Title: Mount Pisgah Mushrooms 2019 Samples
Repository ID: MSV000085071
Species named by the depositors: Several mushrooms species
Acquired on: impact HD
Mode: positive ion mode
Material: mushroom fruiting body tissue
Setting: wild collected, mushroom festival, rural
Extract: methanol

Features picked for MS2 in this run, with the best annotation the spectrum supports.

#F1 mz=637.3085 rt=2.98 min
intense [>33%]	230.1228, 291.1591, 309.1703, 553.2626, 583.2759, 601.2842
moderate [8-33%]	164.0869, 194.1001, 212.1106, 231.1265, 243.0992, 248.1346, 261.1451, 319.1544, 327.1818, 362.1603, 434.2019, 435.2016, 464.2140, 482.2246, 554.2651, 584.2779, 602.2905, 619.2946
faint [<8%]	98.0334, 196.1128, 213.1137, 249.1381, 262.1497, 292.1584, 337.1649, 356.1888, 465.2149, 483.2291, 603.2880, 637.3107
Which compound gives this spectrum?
Formula only (level 4): C32H38F2N8O4, [M+H]+.
Annotated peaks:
  637.3107 = precursor
  619.2946 = C32H37F2N8O3+ (H2O lost)
  601.2842 = C32H35F2N8O2+ (2 H2O lost)
  583.2759 = C32H33F2N8O+ (3 H2O lost)
  435.2016 = C24H27N4O4+
  337.1649 = C19H21N4O2+
  319.1544 = C19H19N4O+
  309.1703 = C18H21N4O+
  292.1584 = C11H20F2N5O2+
  248.1346 = C8H18N5O4+
  164.0869 = C10H11FN+

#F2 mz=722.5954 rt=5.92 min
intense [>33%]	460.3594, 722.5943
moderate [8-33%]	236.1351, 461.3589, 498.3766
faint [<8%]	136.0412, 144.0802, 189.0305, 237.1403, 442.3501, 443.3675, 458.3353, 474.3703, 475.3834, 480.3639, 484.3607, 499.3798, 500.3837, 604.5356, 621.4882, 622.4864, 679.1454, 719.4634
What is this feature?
Unknown.

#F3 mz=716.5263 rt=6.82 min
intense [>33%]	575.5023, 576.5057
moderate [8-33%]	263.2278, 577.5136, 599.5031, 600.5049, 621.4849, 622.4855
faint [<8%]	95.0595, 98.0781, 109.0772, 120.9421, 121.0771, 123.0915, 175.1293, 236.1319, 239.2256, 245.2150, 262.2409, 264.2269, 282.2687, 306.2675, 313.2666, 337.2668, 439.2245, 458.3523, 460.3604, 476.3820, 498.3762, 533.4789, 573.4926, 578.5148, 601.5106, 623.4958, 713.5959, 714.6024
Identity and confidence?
PE 34:2, C39H74NO8P, [M+H]+; phosphatidylethanolamine by its class-specific fragments. Sum composition; the individual chains are not resolved.
Annotated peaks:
  621.4849 = C34H70O7P+ (C5H5NO lost)
  575.5023 = C37H67O4+

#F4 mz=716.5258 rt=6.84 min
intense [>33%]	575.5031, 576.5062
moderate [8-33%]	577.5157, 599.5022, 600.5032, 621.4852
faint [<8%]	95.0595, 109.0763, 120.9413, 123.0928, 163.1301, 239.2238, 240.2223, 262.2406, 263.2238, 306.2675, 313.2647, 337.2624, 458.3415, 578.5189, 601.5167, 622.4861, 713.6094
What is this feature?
phosphatidylethanolamine; PE 34:2; C39H74NO8P; [M+H]+.
Annotated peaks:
  621.4852 = C34H70O7P+ (C5H5NO lost)
  575.5031 = C37H67O4+

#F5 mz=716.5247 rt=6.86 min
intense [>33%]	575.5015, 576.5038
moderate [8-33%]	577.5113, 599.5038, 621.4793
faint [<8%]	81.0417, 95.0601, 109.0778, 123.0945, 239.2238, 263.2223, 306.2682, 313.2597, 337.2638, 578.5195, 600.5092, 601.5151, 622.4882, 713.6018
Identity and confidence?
phosphatidylethanolamine; PE 34:2; C39H74NO8P; [M+H]+.
Annotated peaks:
  575.5015 = C37H67O4+
